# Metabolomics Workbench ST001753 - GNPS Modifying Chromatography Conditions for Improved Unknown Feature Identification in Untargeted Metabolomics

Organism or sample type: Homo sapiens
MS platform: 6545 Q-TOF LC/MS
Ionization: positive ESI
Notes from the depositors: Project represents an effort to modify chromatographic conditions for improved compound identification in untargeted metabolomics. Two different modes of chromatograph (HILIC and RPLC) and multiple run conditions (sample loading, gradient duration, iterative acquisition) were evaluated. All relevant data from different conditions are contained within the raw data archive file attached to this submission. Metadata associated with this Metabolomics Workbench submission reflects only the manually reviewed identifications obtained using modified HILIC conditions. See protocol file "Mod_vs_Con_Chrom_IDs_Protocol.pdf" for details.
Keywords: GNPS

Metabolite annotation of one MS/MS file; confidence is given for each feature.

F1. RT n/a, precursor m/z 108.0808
108.0804 100 <precursor>, 67.0542 21 <C5H7+ (C2H3N lost)>, 65.0383 20 <C5H5+ (C2H5N lost)>, 92.0490 11 <C6H6N+ (CH4 lost)>, 41.0390 10 <C3H5+ (C4H5N lost)>, 42.0339 8 <C2H4N+ (C5H6 lost)>, 93.0572 8 <C6H7N+•>, 79.0535 4 <C6H7+ (CH3N lost)>, 81.0578 3, 81.0669 3, 80.0490 2 <C5H6N+ (C2H4 lost)>, 66.0445 2
Result: C7H9N, seen as [M+H]+. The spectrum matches 2,6-Dimethylpyridine, Cc1cccc(C)n1 (MSI level 2). (Pyridines and derivatives)

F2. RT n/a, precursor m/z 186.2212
186.2207 100 <precursor>, 130.1586 52 <C8H20N+ (C4H8 lost)>, 57.0699 42 <C4H9+ (C8H19N lost)>, 74.0963 24 <C4H12N+ (C8H16 lost)>, 41.0389 21 <C3H5+ (C9H23N lost)>, 128.1419 4, 130.0626 2, 43.0542 2, 56.0491 1
Result: Ion formula C12H28N+; adduct and structure open. Class: Organonitrogen compounds. Estimated probability 1.00.

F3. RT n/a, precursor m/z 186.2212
186.2206 100 <precursor>, 130.1583 48 <C8H20N+ (*N(CCCC)CCCC)>, 57.0701 31 <C4H9+ (*CCCC)>, 74.0964 22 <C4H12N+ (C8H16 lost)>, 41.0389 18, 128.1420 3, 44.0499 3, 86.0961 2 <C5H12N+ (C7H16 lost)>, 139.9517 2, 97.9661 1
Result: Tributylamine, C12H27N, [M+H]+, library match (level 2). SMILES CCCCN(CCCC)CCCC

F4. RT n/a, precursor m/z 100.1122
44.0499 100 <C2H6N+ (C4H8 lost)>, 72.0807 43 <C4H10N+ (C2H4 lost)>, 55.0547 29 <C4H7+ (C2H7N lost)>, 100.1120 22 <precursor>, 58.0291 22, 55.9349 9, 71.9289 7, 69.0334 7, 83.0856 7 <C6H11+ (NH3 lost)>, 70.0650 5 <C4H8N+ (C2H6 lost)>, 41.0385 5 <C3H5+ (C3H9N lost)>, 72.9367 3, 44.0122 2, 67.9351 2
Result: C6H14N+; most likely C6H13N as [M+H]+. No structure assigned. Estimated probability 0.97.
Chance of each structure for C6H13N [M+H]+: CC1CCCCN1: 0.13 | Cyclohexylamine, NC1CCCCC1: 0.06 | 2,5-dimethylpyrrolidine, CC1CCC(C)N1: 0.03 | other: 0.78

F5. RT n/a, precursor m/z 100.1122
44.0502 100 <C2H6N+ (C4H8 lost)>, 72.0809 36 <C4H10N+ (C2H4 lost)>, 55.0548 34 <C4H7+ (C2H7N lost)>, 58.0294 26, 100.1111 22 <precursor>, 72.9371 7, 70.0652 7 <C4H8N+ (C2H6 lost)>, 69.0334 4, 71.9285 4, 41.0386 3, 43.0546 3, 83.0840 3, 71.0485 2, 98.0614 2, 80.0485 2, 85.0498 2
Result: C6H14N+; most likely C6H13N as [M+H]+. No structure assigned. Estimated probability 0.97.
Chance of each structure for C6H13N [M+H]+: CC1CCCCN1: 0.13 | Cyclohexylamine, NC1CCCCC1: 0.06 | 2,5-dimethylpyrrolidine, CC1CCC(C)N1: 0.03 | other: 0.78

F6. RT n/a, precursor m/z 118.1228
44.0501 100 <C2H6N+ (C4H10O lost)>, 72.0812 83 <C4H10N+ (C2H6O lost)>, 100.1122 54 <C6H14N+ (H2O lost)>, 45.0342 51 <C2H5O+ (C4H11N lost)>, 74.0964 34 <C4H12N+ (C2H4O lost)>, 118.1225 30 <precursor>, 58.0654 19 <C3H8N+ (C3H8O lost)>, 59.0735 8, 46.0656 7 <C2H8N+ (C4H8O lost)>, 70.0649 5 <C4H8N+ (C2H8O lost)>, 90.0910 4
Result: [M+H]+, C6H15NO, CCN(CC)CCO, N,N-Diethylethanolamine [level 2]. Class: Organic nitrogen compounds / Organonitrogen compounds.

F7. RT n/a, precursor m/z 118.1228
44.0500 100 <C2H6N+ (C4H10O lost)>, 72.0813 64 <C4H10N+ (C2H6O lost)>, 45.0343 52 <C2H5O+ (C4H11N lost)>, 100.1119 48 <C6H14N+ (H2O lost)>, 74.0968 26 <C4H12N+ (C2H4O lost)>, 118.1225 25 <precursor>, 58.0656 15 <C3H8N+ (C3H8O lost)>, 46.0656 9 <C2H8N+ (C4H8O lost)>, 59.0724 5, 70.0651 5 <C4H8N+ (C2H8O lost)>
Result: Neutral formula C6H15NO ([M+H]+); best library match N,N-Diethylethanolamine, SMILES CCN(CC)CCO. Class: Organonitrogen compounds.

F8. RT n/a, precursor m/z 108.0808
108.0808 100 <precursor>, 67.0550 40 <C5H7+ (C2H3N lost)>, 65.0384 27 <C5H5+ (C2H5N lost)>, 93.0573 17 <C6H7N+•>, 92.0494 14 <C6H6N+ (CH4 lost)>, 41.0397 13, 92.0574 12, 81.0580 6, 53.0394 5, 80.0559 3, 91.0528 2, 56.9167 1, 42.0342 1 <C2H4N+ (C5H6 lost)>, 67.0873 1
Result: Level 3: C7H9N | [M+H]+ | 2,6-Dimethylpyridine or isomer | Cc1cccc(C)n1 Ambiguous: 3,5-Dimethylpyridine (Cc1cncc(C)c1) fits too. Class: Pyridines and derivatives.

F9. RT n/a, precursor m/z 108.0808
108.0805 100 <precursor>, 67.0546 25 <C5H7+ (C2H3N lost)>, 92.0495 19 <C6H6N+ (CH4 lost)>, 65.0388 10 <C5H5+ (C2H5N lost)>, 41.0390 9 <C3H5+ (C4H5N lost)>, 93.0565 8 <C6H7N+•>, 42.0344 7 <C2H4N+ (C5H6 lost)>, 91.0537 5, 46.0381 4, 51.0228 4, 80.0489 4 <C5H6N+ (C2H4 lost)>, 78.0334 3, 81.0570 1, 67.0801 1, 45.0311 1, 67.9283 1
Result: Level 3: C7H9N | [M+H]+ | 2,6-Dimethylpyridine or isomer | Cc1cccc(C)n1. Class: Pyridines and derivatives.

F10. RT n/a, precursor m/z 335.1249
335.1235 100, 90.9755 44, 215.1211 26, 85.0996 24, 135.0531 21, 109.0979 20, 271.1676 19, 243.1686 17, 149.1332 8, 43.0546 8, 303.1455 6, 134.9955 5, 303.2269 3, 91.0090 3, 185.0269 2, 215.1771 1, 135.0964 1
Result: Unassigned.

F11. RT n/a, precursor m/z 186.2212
186.2211 100 <precursor>, 57.0699 46 <C4H9+ (*CCCC)>, 130.1586 30 <C8H20N+ (*N(CCCC)CCCC)>, 41.0393 18, 74.0968 14 <C4H12N+ (C8H16 lost)>, 72.0809 3 <C4H10N+ (C8H18 lost)>, 44.0497 2, 128.1405 2
Result: [M+H]+, C12H27N, CCCCN(CCCC)CCCC, Tributylamine [level 2]

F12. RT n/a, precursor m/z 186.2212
186.2203 100 <precursor>, 130.1583 62 <C8H20N+ (C4H8 lost)>, 57.0702 51 <C4H9+ (C8H19N lost)>, 41.0390 42 <C3H5+ (C9H23N lost)>, 74.0966 20 <C4H12N+ (C8H16 lost)>, 128.1411 6, 44.0501 5 <C2H6N+ (C10H22 lost)>, 86.0965 3 <C5H12N+ (C7H16 lost)>, 103.0533 2, 72.0813 2, 154.9618 1
Result: Ion formula C12H28N+; adduct and structure open. Class: Organonitrogen compounds. Estimated probability 1.00.

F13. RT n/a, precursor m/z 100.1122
44.0500 100 <C2H6N+ (C4H8 lost)>, 72.0809 39 <C4H10N+ (C2H4 lost)>, 100.1113 35 <precursor>, 55.0541 24 <C4H7+ (C2H7N lost)>, 58.0288 23, 71.9298 20, 69.0344 11, 83.0861 10 <C6H11+ (NH3 lost)>, 72.9363 6, 55.9348 5, 98.0603 5, 41.0387 4 <C3H5+ (C3H9N lost)>, 43.0547 4 <C3H7+ (C3H7N lost)>, 70.0642 4, 56.0499 4, 71.9520 4, 55.9430 3
Result: C6H14N+; most likely C6H13N as [M+H]+. No structure assigned. Estimated probability 0.97.
Chance of each structure for C6H13N [M+H]+: CC1CCCCN1: 0.13 | Cyclohexylamine, NC1CCCCC1: 0.06 | 2,5-dimethylpyrrolidine, CC1CCC(C)N1: 0.03 | other: 0.78

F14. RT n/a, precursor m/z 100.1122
44.0499 100 <C2H6N+ (C4H8 lost)>, 100.1118 41 <precursor>, 55.0543 40 <C4H7+ (C2H7N lost)>, 72.0811 39 <C4H10N+ (C2H4 lost)>, 58.0289 25, 71.9291 19, 72.9367 8, 70.0638 4, 42.0338 4 <C2H4N+ (C4H10 lost)>, 71.9503 4, 83.0853 3, 56.0486 3, 58.9528 3, 80.0487 3, 41.0390 3, 82.0652 2, 71.0476 2
Result: C6H14N+; most likely C6H13N as [M+H]+. No structure assigned. Estimated probability 0.97.
Chance of each structure for C6H13N [M+H]+: CC1CCCCN1: 0.13 | Cyclohexylamine, NC1CCCCC1: 0.06 | 2,5-dimethylpyrrolidine, CC1CCC(C)N1: 0.03 | other: 0.78

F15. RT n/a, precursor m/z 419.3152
71.0863 100 <C5H11+>, 149.0221 82 <C8H5O3+>, 85.1010 55 <C6H13+>, 57.0703 47 <C4H9+>, 43.0544 21 <C3H7+>, 64.9760 9, 298.0308 7, 86.1019 7, 370.0521 6, 112.0452 5, 195.9339 5, 201.1119 5, 272.9084 5, 238.0762 4, 209.8676 4, 296.8198 4, 150.0231 3, 387.0790 3, 282.8024 3, 369.8009 3, 351.8288 2, 55.0557 2
Result: [M+H]+, C26H42O4, CC(CCOC(=O)c1ccccc1C(=O)OCCC(C)CC(C)(C)C)CC(C)(C)C, Bis(3,5,5-trimethylhexyl) phthalate [level 2] No standard was run, so an isomer is possible.

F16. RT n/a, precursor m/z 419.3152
149.0219 100 <C8H5O3+>, 85.1019 97 <C6H13+>, 71.0863 87 <C5H11+>, 57.0699 65 <C4H9+>, 43.0542 11 <C3H7+>, 90.9762 10, 127.1484 8 <C9H19+>, 353.8199 7, 58.0745 7, 282.9706 6, 297.8984 5, 355.0746 5, 324.8500 5, 150.0230 5, 368.7951 4, 388.0547 4, 235.7597 4, 310.8653 3, 108.0425 3, 46.0646 3, 121.0275 3, 241.0809 2
Result: [M+H]+, C26H42O4, C(C)(C)(C)CC(C)CCOC(=O)c1ccccc1C(=O)OCCC(C)CC(C)(C)C, Bis(3,5,5-trimethylhexyl) phthalate [level 2] Stereochemistry is not determined.

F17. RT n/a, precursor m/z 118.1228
44.0501 100 <C2H6N+ (C4H10O lost)>, 72.0811 67 <C4H10N+ (C2H6O lost)>, 100.1120 45 <C6H14N+ (H2O lost)>, 45.0343 42 <C2H5O+ (C4H11N lost)>, 74.0966 26 <C4H12N+ (C2H4O lost)>, 118.1224 26 <precursor>, 58.0654 14 <C3H8N+ (C3H8O lost)>, 46.0659 10 <C2H8N+ (C4H8O lost)>, 59.0731 7, 70.0644 4 <C4H8N+ (C2H8O lost)>, 42.0347 3
Result: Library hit: N,N-Diethylethanolamine; C6H15NO; [M+H]+; CCN(CC)CCO. Class: Organic nitrogen compounds / Organonitrogen compounds.

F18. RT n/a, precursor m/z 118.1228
44.0501 100 <C2H6N+ (C4H10O lost)>, 72.0810 57 <C4H10N+ (C2H6O lost)>, 100.1123 45 <C6H14N+ (H2O lost)>, 45.0341 39 <C2H5O+ (C4H11N lost)>, 74.0964 32 <C4H12N+ (C2H4O lost)>, 118.1228 27 <precursor>, 58.0654 19 <C3H8N+ (C3H8O lost)>, 46.0660 9 <C2H8N+ (C4H8O lost)>, 59.0730 6, 70.0649 5 <C4H8N+ (C2H8O lost)>
Result: Level 2: N,N-Diethylethanolamine | C6H15NO | [M+H]+ | CCN(CC)CCO. Compound class: Organonitrogen compounds.

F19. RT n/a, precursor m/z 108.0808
108.0805 100 <precursor>, 67.0536 14 <C5H7+ (C2H3N lost)>, 92.0484 11 <C6H6N+ (CH4 lost)>, 65.0388 8 <C5H5+ (C2H5N lost)>, 42.0339 7 <C2H4N+ (C5H6 lost)>, 80.0495 3 <C5H6N+ (C2H4 lost)>, 93.0562 3 <C6H7N+•>, 81.0716 2, 53.0379 1, 79.0523 1, 78.0324 1, 41.0379 1 <C3H5+ (C4H5N lost)>, 59.0720 1, 63.9254 1
Result: C7H9N, [M+H]+: 2,6-Dimethylpyridine or an isomer (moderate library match). Cc1cccc(C)n1 Ambiguous: 3,5-Dimethylpyridine (Cc1cncc(C)c1) fits too. Class: Organoheterocyclic compounds / Pyridines and derivatives.

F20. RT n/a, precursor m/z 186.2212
186.2205 100 <precursor>, 130.1592 50 <C8H20N+ (C4H8 lost)>, 57.0700 32 <C4H9+ (C8H19N lost)>, 74.0967 15 <C4H12N+ (C8H16 lost)>, 41.0390 12 <C3H5+ (C9H23N lost)>, 128.1411 4, 72.0821 3, 110.0791 1, 88.1122 1
Result: Ion formula C12H28N+; adduct and structure open. Class: Organonitrogen compounds. Estimated probability 1.00.

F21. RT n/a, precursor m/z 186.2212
186.2204 100 <precursor>, 130.1588 57 <C8H20N+ (*N(CCCC)CCCC)>, 57.0696 33 <C4H9+ (*CCCC)>, 74.0968 22 <C4H12N+ (C8H16 lost)>, 41.0392 13, 86.0967 3 <C5H12N+ (C7H16 lost)>, 110.9040 2, 128.1433 2 <C8H18N+ (*N(CCCC)CCCC)>, 44.0493 2, 83.0851 1
Result: Neutral formula C12H27N ([M+H]+); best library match Tributylamine, SMILES CCCCN(CCCC)CCCC.

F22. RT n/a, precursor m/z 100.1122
44.0501 100 <C2H6N+ (C4H8 lost)>, 72.0812 51 <C4H10N+ (C2H4 lost)>, 55.0545 33 <C4H7+ (C2H7N lost)>, 100.1117 20 <precursor>, 58.0290 11, 72.9368 9, 41.0394 5 <C3H5+ (C3H9N lost)>, 56.0485 3, 69.0337 3, 83.0841 3, 82.0649 3, 42.0340 2, 45.0335 2
Result: C6H14N+; most likely C6H13N as [M+H]+. No structure assigned. Estimated probability 0.97.
Chance of each structure for C6H13N [M+H]+: CC1CCCCN1: 0.13 | Cyclohexylamine, NC1CCCCC1: 0.06 | 2,5-dimethylpyrrolidine, CC1CCC(C)N1: 0.03 | other: 0.78

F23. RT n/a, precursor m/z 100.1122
44.0499 100 <C2H6N+ (C4H8 lost)>, 72.0808 49 <C4H10N+ (C2H4 lost)>, 100.1119 34 <precursor>, 55.0542 26 <C4H7+ (C2H7N lost)>, 58.0291 19, 72.9362 8, 69.0330 7, 41.0389 6 <C3H5+ (C3H9N lost)>, 71.9288 4, 83.0853 3, 98.0589 3, 67.9366 3, 82.0630 2
Result: C6H14N+; most likely C6H13N as [M+H]+. No structure assigned. Estimated probability 0.97.
Chance of each structure for C6H13N [M+H]+: CC1CCCCN1: 0.13 | Cyclohexylamine, NC1CCCCC1: 0.06 | 2,5-dimethylpyrrolidine, CC1CCC(C)N1: 0.03 | other: 0.78

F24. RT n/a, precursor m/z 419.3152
149.0231 100 <C8H5O3+>, 71.0849 93 <C5H11+>, 57.0700 79 <C4H9+>, 85.1008 71 <C6H13+>, 43.0548 31 <C3H7+>, 64.9777 22, 41.0389 10, 381.1044 10, 280.8175 8, 166.0577 7, 87.9766 6, 153.0530 6, 305.9127 6, 181.0787 4, 197.8899 4, 387.1712 4, 46.0644 4, 333.8724 4, 313.7878 3, 357.8377 3, 122.0801 3, 297.2496 2
Result: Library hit: Bis(3,5,5-trimethylhexyl) phthalate; C26H42O4; [M+H]+; CC(CCOC(=O)c1ccccc1C(=O)OCCC(C)CC(C)(C)C)CC(C)(C)C. Regioisomers cannot be ruled out by MS2.

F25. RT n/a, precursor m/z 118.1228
44.0500 100 <C2H6N+ (C4H10O lost)>, 72.0811 73 <C4H10N+ (C2H6O lost)>, 100.1118 58 <C6H14N+ (H2O lost)>, 45.0340 49 <C2H5O+ (C4H11N lost)>, 74.0969 28 <C4H12N+ (C2H4O lost)>, 118.1222 25 <precursor>, 58.0648 15 <C3H8N+ (C3H8O lost)>, 46.0660 10 <C2H8N+ (C4H8O lost)>, 59.0731 8, 42.0337 4, 70.0655 3 <C4H8N+ (C2H8O lost)>, 90.0910 2, 72.9368 2
Result: N,N-Diethylethanolamine, C6H15NO, [M+H]+, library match (level 2). SMILES CCN(CC)CCO. (Organonitrogen compounds)
